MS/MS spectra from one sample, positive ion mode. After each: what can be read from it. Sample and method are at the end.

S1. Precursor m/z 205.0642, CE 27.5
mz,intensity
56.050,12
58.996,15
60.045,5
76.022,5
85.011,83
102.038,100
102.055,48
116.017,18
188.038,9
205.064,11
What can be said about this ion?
C7H13N2O3S+; most likely C7H12N2O3S as [M+H]+. No structure assigned. Class: Carboxylic acids and derivatives.
Possible structures for C7H12N2O3S [M+H]+ (probability): 2-[(2-methyl-1,3-thiazolidine-4-carbonyl)amino]acetic acid, CC1NC(C(=O)NCC(=O)O)CS1 (24%); C=CSCC(N)C(=O)NCC(=O)O (in silico) (4%); none of these (72%)
Fragment ions: 205.064 = precursor; 188.038 = C7H10NO3S+; 116.017 = C4H6NOS+; 102.055 = C4H8NO2+; 102.038 = C4H8NS+; 85.011 = C4H5S+; 76.022 = C2H6NS+; 60.045 = C2H6NO+; 58.996 = C2H3S+; 56.050 = C3H6N+

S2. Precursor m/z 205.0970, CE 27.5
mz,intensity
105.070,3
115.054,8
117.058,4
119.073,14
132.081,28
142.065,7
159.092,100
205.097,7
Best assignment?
C11H13N2O2+; most likely C11H12N2O2 as [M+H]+. No structure assigned. Class: Carboxylic acids and derivatives.
Possible structures for C11H12N2O2 [M+H]+ (probability): 2-amino-3-[4-(cyanomethyl)phenyl]propanoic acid, N#CCc1ccc(CC(N)C(=O)O)cc1 (24%); 3-(7aH-indol-3-yl)-2-aminopropanoic acid, NC(CC1=C2C=CC=CC2N=C1)C(=O)O (7%); N#CCNC(Cc1ccccc1)C(=O)O (in silico) (3%); none of these (66%)
Fragment ions: 205.097 = precursor; 159.092 = C10H11N2+; 142.065 = C10H8N+; 132.081 = C9H10N+; 119.073 = C8H9N+•; 115.054 = C9H7+

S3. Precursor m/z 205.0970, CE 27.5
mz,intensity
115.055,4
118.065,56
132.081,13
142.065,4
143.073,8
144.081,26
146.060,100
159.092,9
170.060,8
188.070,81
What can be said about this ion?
Putatively Tryptophan (C11H12N2O2, [M+H]+): NC(Cc1c[nH]c2ccccc12)C(=O)O. (Indoles and derivatives).
Fragment ions: 188.070 = C11H10NO2+; 170.060 = C11H8NO+; 159.092 = C10H11N2+ tryptophan immonium; 146.060 = C9H8NO+; 144.081 = C10H10N+; 142.065 = C10H8N+; 132.081 = C9H10N+ from *Cc1c[nH]c2ccccc12; 118.065 = C8H8N+ from *c1c[nH]c2ccccc12; 115.055 = C9H7+

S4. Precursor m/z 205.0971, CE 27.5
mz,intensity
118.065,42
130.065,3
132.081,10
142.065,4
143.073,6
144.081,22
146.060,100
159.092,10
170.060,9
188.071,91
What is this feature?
Level 2: Tryptophan | C11H12N2O2 | [M+H]+ | NC(Cc1c[nH]c2ccccc12)C(=O)O. Compound class: Organoheterocyclic compounds / Indoles and derivatives.
Fragment ions: 188.071 = C11H10NO2+; 170.060 = C11H8NO+; 159.092 = C10H11N2+ tryptophan immonium; 146.060 = C9H8NO+; 144.081 = C10H10N+; 142.065 = C10H8N+; 132.081 = C9H10N+ from *Cc1c[nH]c2ccccc12; 130.065 = C9H8N+ indolylmethyl (quinolinium); 118.065 = C8H8N+ from *c1c[nH]c2ccccc12

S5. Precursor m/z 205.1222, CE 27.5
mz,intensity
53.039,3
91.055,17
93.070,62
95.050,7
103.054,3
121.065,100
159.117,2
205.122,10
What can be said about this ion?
Composition C13H17O2+; not identified further.
Fragment ions: 205.122 = precursor; 121.065 = C8H9O+; 95.050 = C6H7O+; 93.070 = C7H9+; 91.055 = C7H7+

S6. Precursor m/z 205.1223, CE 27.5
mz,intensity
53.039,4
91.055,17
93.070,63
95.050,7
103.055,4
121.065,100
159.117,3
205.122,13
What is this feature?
Composition C13H17O2+; not identified further.
Fragment ions: 205.122 = precursor; 121.065 = C8H9O+; 95.050 = C6H7O+; 93.070 = C7H9+; 91.055 = C7H7+

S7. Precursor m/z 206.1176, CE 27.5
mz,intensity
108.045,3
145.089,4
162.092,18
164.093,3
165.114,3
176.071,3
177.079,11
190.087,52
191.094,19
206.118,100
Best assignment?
Tentative: Dehydrosalsolidine (C12H15NO2, [M+H]+), c1(OC)cc2c(cc1OC)CCN=C2C, or a close isomer. Belongs to Organoheterocyclic compounds / Dihydroisoquinolines.
Fragment ions: 206.118 = precursor; 191.094 = C11H13NO2+•; 190.087 = C11H12NO2+; 176.071 = C10H10NO2+; 162.092 = C10H12NO+

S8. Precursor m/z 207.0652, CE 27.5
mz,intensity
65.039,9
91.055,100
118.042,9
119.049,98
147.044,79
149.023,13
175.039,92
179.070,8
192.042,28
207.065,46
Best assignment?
C11H12O5, seen as [M+H-H2O]+. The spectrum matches Sinapic acid, COc1cc(C=CC(=O)O)cc(OC)c1O (MSI level 2). No standard was run, so an isomer is possible. Class: Cinnamic acids and derivatives.
Fragment ions: 207.065 = precursor; 192.042 = C10H8O4+•; 179.070 = C10H11O3+; 175.039 = C10H7O3+; 149.023 = C8H5O3+; 147.044 = C9H7O2+ coumaroyl acylium; 119.049 = C8H7O+; 91.055 = C7H7+ benzyl/tropylium; 65.039 = C5H5+

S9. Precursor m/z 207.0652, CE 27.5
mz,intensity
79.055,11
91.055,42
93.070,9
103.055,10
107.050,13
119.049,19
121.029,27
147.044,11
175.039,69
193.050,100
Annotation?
Composition C11H11O4+; not identified further.
Fragment ions: 193.050 = C10H9O4+; 175.039 = C10H7O3+; 147.044 = C9H7O2+; 121.029 = C7H5O2+; 119.049 = C8H7O+; 107.050 = C7H7O+; 103.055 = C8H7+; 93.070 = C7H9+; 91.055 = C7H7+; 79.055 = C6H7+

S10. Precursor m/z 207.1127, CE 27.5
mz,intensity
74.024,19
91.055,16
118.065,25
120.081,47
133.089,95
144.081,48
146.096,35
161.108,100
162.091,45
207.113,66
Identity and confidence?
C11H15N2O2+; most likely C11H14N2O2 as [M+H]+. No structure assigned. Class: Carboxylic acids and derivatives.
Possible structures for C11H14N2O2 [M+H]+ (probability): 3-(3a,7a-dihydro-1H-indol-3-yl)-2-aminopropanoic acid, NC(CC1=CNC2C=CC=CC12)C(=O)O (41%); none of these (59%)
Fragment ions: 207.113 = precursor; 162.091 = C10H12NO+; 161.108 = C10H13N2+; 146.096 = C10H12N+; 144.081 = C10H10N+; 120.081 = C8H10N+; 118.065 = C8H8N+; 91.055 = C7H7+; 74.024 = C2H4NO2+

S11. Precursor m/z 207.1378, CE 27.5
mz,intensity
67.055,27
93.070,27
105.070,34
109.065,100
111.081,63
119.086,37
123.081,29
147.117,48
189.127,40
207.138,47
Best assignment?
Composition C13H19O2+; not identified further.
Possible structures for C13H18O2 [M+H]+ (probability): 4-Oxo-b-ionone, CC(=O)C=CC1=C(C)C(=O)CCC1(C)C (6%); CC1=CCC2(O1)C(C)=CC(=O)CC2(C)C (4%); 3,5,5-trimethyl-4-[(E)-3-oxobut-1-enyl]cyclohex-3-en-1-one, CC(=O)C=CC1=C(C)CC(=O)CC1(C)C (4%); none of these (86%)
Fragment ions: 207.138 = precursor; 189.127 = C13H17O+; 147.117 = C11H15+; 123.081 = C8H11O+; 119.086 = C9H11+; 111.081 = C7H11O+; 109.065 = C7H9O+; 105.070 = C8H9+; 93.070 = C7H9+; 67.055 = C5H7+

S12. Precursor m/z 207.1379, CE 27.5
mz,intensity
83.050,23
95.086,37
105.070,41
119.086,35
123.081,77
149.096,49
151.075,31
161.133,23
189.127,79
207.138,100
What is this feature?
Composition C13H19O2+; not identified further.
Possible structures for C13H18O2 [M+H]+ (probability): 4-Oxo-b-ionone, CC(=O)C=CC1=C(C)C(=O)CCC1(C)C (7%); 3,5,5-trimethyl-4-[(E)-3-oxobut-1-enyl]cyclohex-2-en-1-one, CC(=O)C=CC1C(C)=CC(=O)CC1(C)C (5%); CC1=CCC2(O1)C(C)=CC(=O)CC2(C)C (5%); none of these (83%)
Fragment ions: 207.138 = precursor; 189.127 = C13H17O+; 161.133 = C12H17+; 151.075 = C9H11O2+; 149.096 = C10H13O+; 123.081 = C8H11O+; 119.086 = C9H11+; 105.070 = C8H9+; 95.086 = C7H11+; 83.050 = C5H7O+

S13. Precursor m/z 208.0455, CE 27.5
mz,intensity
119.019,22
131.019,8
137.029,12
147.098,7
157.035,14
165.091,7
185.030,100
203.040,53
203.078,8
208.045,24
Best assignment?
Unknown.

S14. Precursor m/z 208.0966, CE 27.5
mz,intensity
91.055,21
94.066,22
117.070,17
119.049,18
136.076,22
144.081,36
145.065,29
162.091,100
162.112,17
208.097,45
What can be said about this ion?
C11H14NO3+; most likely C11H13NO3 as [M+H]+. No structure assigned.
Possible structures for C11H13NO3 [M+H]+ (probability): 2-(ethenylamino)-3-(4-hydroxyphenyl)propanoic acid, C=CNC(Cc1ccc(O)cc1)C(=O)O (8%); N-acetylphenylalanine, CC(=O)NC(Cc1ccccc1)C(=O)O (4%); none of these (88%)
Fragment ions: 208.097 = precursor; 162.091 = C10H12NO+; 145.065 = C10H9O+; 144.081 = C10H10N+; 136.076 = C8H10NO+; 119.049 = C8H7O+; 117.070 = C9H9+; 94.066 = C6H8N+; 91.055 = C7H7+

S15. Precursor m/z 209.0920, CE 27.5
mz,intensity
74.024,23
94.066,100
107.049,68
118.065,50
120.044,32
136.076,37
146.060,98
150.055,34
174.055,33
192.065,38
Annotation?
Best structure, with high confidence: Kynurenine, Nc1ccccc1C(=O)CC(N)C(=O)O (C10H12N2O3, [M+H]+). Class: Organooxygen compounds.
Possible structures for C10H12N2O3 [M+H]+ (probability): Kynurenine, Nc1ccccc1C(=O)CC(N)C(=O)O (94%); none of these (6%)
Fragment ions: 192.065 = C10H10NO3+; 174.055 = C10H8NO2+; 150.055 = C8H8NO2+; 146.060 = C9H8NO+; 136.076 = C8H10NO+ from *CC(=O)c1ccccc1N; 120.044 = C7H6NO+ from *C(=O)c1ccccc1N; 118.065 = C8H8N+; 107.049 = C7H7O+; 94.066 = C6H8N+ from *c1ccccc1N; 74.024 = C2H4NO2+

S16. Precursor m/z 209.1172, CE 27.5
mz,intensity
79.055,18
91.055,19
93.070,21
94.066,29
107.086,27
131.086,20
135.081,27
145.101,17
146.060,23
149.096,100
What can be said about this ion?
Composition C12H17O3+; not identified further.
Fragment ions: 149.096 = C10H13O+; 145.101 = C11H13+; 135.081 = C9H11O+; 131.086 = C10H11+; 107.086 = C8H11+; 93.070 = C7H9+; 91.055 = C7H7+; 79.055 = C6H7+

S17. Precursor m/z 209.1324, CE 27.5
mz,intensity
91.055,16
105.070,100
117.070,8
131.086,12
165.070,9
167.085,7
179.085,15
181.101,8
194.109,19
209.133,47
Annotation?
Composition C16H17+; not identified further.
Fragment ions: 209.133 = precursor; 194.109 = C15H14+•; 181.101 = C14H13+; 179.085 = C14H11+; 167.085 = C13H11+; 165.070 = C13H9+; 131.086 = C10H11+; 117.070 = C9H9+; 105.070 = C8H9+; 91.055 = C7H7+

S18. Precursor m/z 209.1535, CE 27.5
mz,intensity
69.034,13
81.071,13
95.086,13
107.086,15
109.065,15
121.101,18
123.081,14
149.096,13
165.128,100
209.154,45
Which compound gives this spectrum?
Composition C13H21O2+; not identified further.
Fragment ions: 209.154 = precursor; 165.128 = C11H17O+; 149.096 = C10H13O+; 123.081 = C8H11O+; 121.101 = C9H13+; 109.065 = C7H9O+; 107.086 = C8H11+; 95.086 = C7H11+; 81.071 = C6H9+; 69.034 = C4H5O+

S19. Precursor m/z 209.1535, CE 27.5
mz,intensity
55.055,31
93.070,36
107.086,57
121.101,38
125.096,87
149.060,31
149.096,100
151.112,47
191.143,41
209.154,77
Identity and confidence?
Composition C13H21O2+; not identified further.
Fragment ions: 209.154 = precursor; 191.143 = C13H19O+; 151.112 = C10H15O+; 149.096 = C10H13O+; 125.096 = C8H13O+; 121.101 = C9H13+; 107.086 = C8H11+; 93.070 = C7H9+; 55.055 = C4H7+

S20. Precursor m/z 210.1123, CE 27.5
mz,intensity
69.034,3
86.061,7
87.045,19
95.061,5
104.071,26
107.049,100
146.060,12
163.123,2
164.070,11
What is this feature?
C11H16NO3+; most likely C11H15NO3 as [M+H]+. No structure assigned.
Fragment ions: 164.070 = C9H10NO2+; 146.060 = C9H8NO+; 107.049 = C7H7O+; 104.071 = C4H10NO2+; 87.045 = C4H7O2+; 86.061 = C4H8NO+

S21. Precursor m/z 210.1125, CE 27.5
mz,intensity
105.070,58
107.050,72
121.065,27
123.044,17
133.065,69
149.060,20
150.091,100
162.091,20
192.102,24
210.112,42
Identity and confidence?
Composition C11H16NO3+; not identified further.
Fragment ions: 210.112 = precursor; 192.102 = C11H14NO2+; 162.091 = C10H12NO+; 150.091 = C9H12NO+; 149.060 = C9H9O2+; 133.065 = C9H9O+; 123.044 = C7H7O2+; 121.065 = C8H9O+; 107.050 = C7H7O+; 105.070 = C8H9+

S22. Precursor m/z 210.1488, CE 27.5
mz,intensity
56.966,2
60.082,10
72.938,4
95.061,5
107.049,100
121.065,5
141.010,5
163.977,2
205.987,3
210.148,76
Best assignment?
Composition C12H20NO2+; not identified further.
Possible structures for C12H20NO2 [M]+ (probability): 2-[(4-hydroxyphenyl)methoxy]ethyl-trimethylazanium, C[N+](C)(C)CCOCc1ccc(O)cc1 (7%); C[N+](C)(C)CC(O)Cc1ccc(O)cc1 (in silico) (5%); none of these (88%)
Fragment ions: 210.148 = precursor; 121.065 = C8H9O+; 107.049 = C7H7O+; 60.082 = C3H10N+

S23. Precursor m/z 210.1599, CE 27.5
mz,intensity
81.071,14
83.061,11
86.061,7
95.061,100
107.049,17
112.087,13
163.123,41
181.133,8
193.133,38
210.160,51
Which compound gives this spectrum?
C11H20N3O+; most likely C11H19N3O as [M+H]+. No structure assigned.
Fragment ions: 210.160 = precursor; 193.133 = C11H17N2O+; 181.133 = C10H17N2O+; 163.123 = C10H15N2+; 112.087 = C5H10N3+; 107.049 = C7H7O+; 95.061 = C5H7N2+; 86.061 = C4H8NO+; 83.061 = C4H7N2+; 81.071 = C6H9+

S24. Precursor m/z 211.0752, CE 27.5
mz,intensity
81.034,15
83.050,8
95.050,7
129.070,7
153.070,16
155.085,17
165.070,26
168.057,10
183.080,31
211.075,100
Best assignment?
Composition C14H11O2+; not identified further.
Fragment ions: 211.075 = precursor; 183.080 = C13H11O+; 168.057 = C12H8O+•; 165.070 = C13H9+; 155.085 = C12H11+; 153.070 = C12H9+; 129.070 = C10H9+; 95.050 = C6H7O+; 81.034 = C5H5O+

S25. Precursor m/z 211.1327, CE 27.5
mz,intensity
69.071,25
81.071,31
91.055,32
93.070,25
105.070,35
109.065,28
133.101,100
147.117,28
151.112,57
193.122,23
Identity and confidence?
[M+H]+ of Jasmonic acid (C12H18O3); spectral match. CCC=CCC1C(=O)CCC1CC(=O)O. (Lipids and lipid-like molecules > Fatty Acyls).
Fragment ions: 193.122 = C12H17O2+; 151.112 = C10H15O+ from *C1CCC(=O)C1CC=CCC; 147.117 = C11H15+; 133.101 = C10H13+; 109.065 = C7H9O+; 105.070 = C8H9+; 93.070 = C7H9+; 91.055 = C7H7+; 81.071 = C6H9+; 69.071 = C5H9+ from *CC=CCC

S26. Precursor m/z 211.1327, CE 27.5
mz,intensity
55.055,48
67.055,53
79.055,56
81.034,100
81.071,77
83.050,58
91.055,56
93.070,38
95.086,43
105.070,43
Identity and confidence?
Composition C12H19O3+; not identified further.
Possible structures for C12H18O3 [M+H]+ (probability): 2-furan-octanoic acid, O=C(O)CCCCCCCc1ccco1 (47%); none of these (53%)
Fragment ions: 105.070 = C8H9+; 95.086 = C7H11+; 93.070 = C7H9+; 91.055 = C7H7+; 83.050 = C5H7O+; 81.071 = C6H9+; 81.034 = C5H5O+; 79.055 = C6H7+; 67.055 = C5H7+; 55.055 = C4H7+

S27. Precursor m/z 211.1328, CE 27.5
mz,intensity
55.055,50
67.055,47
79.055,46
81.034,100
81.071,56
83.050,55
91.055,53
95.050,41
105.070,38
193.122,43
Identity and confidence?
Composition C12H19O3+; not identified further.
Possible structures for C12H18O3 [M+H]+ (probability): 2-furan-octanoic acid, O=C(O)CCCCCCCc1ccco1 (47%); none of these (53%)
Fragment ions: 193.122 = C12H17O2+; 105.070 = C8H9+; 95.050 = C6H7O+; 91.055 = C7H7+; 83.050 = C5H7O+; 81.071 = C6H9+; 81.034 = C5H5O+; 79.055 = C6H7+; 67.055 = C5H7+; 55.055 = C4H7+

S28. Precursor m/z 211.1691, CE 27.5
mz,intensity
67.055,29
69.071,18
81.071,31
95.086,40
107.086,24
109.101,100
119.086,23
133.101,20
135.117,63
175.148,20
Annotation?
Composition C13H23O2+; not identified further.
Fragment ions: 175.148 = C13H19+; 135.117 = C10H15+; 133.101 = C10H13+; 109.101 = C8H13+; 107.086 = C8H11+; 95.086 = C7H11+; 81.071 = C6H9+; 69.071 = C5H9+; 67.055 = C5H7+

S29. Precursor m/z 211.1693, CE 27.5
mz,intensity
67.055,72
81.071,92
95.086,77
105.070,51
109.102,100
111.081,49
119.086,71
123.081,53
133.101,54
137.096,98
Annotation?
Composition C13H23O2+; not identified further.
Fragment ions: 137.096 = C9H13O+; 133.101 = C10H13+; 123.081 = C8H11O+; 111.081 = C7H11O+; 109.102 = C8H13+; 105.070 = C8H9+; 95.086 = C7H11+; 81.071 = C6H9+; 67.055 = C5H7+

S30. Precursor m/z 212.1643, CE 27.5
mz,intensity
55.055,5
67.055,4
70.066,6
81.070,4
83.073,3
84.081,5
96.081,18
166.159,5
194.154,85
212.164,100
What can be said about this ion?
Composition C12H22NO2+; not identified further.
Fragment ions: 212.164 = precursor; 194.154 = C12H20NO+; 166.159 = C11H20N+; 96.081 = C6H10N+; 84.081 = C5H10N+; 81.070 = C6H9+; 70.066 = C4H8N+; 67.055 = C5H7+; 55.055 = C4H7+

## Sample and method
Source given for the study: Cucurbita moschata
Acquired on: Q Exactive
Data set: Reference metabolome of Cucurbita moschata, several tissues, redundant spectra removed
